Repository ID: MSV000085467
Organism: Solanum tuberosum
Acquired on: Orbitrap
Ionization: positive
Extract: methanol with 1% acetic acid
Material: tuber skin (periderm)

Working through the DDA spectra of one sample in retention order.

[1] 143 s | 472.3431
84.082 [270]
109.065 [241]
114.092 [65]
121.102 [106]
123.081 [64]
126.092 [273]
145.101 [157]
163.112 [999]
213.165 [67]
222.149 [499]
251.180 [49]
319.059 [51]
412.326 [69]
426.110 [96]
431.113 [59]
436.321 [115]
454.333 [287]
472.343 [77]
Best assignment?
Composition C29H46NO4+; not identified further. Likely class: Steroids and steroid derivatives.
Peaks: m/z 84.082 C5H10N+; m/z 109.065 C7H9O+; m/z 114.092 C6H12NO+; m/z 121.102 C9H13+; m/z 123.081 C8H11O+; m/z 126.092 C7H12NO+; m/z 145.101 C11H13+; m/z 163.112 C11H15O+; m/z 213.165 C16H21+; m/z 222.149 C13H20NO2+; m/z 251.180 C19H23+; m/z 436.321 C29H42NO2+ (loss of 2 H2O); m/z 454.333 C29H44NO3+ (loss of H2O); m/z 472.343 precursor

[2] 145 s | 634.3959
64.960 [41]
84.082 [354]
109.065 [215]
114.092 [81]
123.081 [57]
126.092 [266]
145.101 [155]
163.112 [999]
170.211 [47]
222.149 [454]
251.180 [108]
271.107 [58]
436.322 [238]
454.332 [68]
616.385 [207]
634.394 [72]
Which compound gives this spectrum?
Precursor ion composition C35H56NO9+; no structure assigned.
Peaks: m/z 84.082 C5H10N+; m/z 109.065 C7H9O+; m/z 114.092 C6H12NO+; m/z 123.081 C8H11O+; m/z 126.092 C7H12NO+; m/z 145.101 C11H13+; m/z 163.112 C11H15O+; m/z 222.149 C13H20NO2+; m/z 251.180 C19H23+; m/z 436.322 C29H42NO2+ (loss of C6H14O7); m/z 454.332 C29H44NO3+ (loss of C6H12O6); m/z 616.385 C35H54NO8+ (loss of H2O); m/z 634.394 precursor

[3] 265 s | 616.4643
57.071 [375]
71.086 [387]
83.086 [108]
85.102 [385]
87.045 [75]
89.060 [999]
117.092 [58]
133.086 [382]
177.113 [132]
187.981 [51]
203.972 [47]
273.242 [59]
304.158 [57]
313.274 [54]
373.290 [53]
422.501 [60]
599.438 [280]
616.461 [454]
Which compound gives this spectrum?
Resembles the [M+NH4]+ spectrum of Polidocanol (CCCCCCCCCCCCOCCOCCOCCOCCOCCOCCOCCOCCOCCO, m/z 600.4681); the precursor differs by +O. 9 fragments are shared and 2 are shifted. That gives C30H62O11 ([M+NH4]+). The scaffold is a hypothesis.
Peaks: m/z 57.071 C4H9+; m/z 71.086 C5H11+; m/z 83.086 C6H11+; m/z 85.102 C6H13+; m/z 87.045 C4H7O2+; m/z 89.060 C4H9O2+; m/z 117.092 C6H13O2+; m/z 133.086 C6H13O3+; m/z 177.113 C8H17O4+; m/z 273.242 C16H33O3+; m/z 599.438 C30H63O11+ (loss of NH3); m/z 616.461 precursor
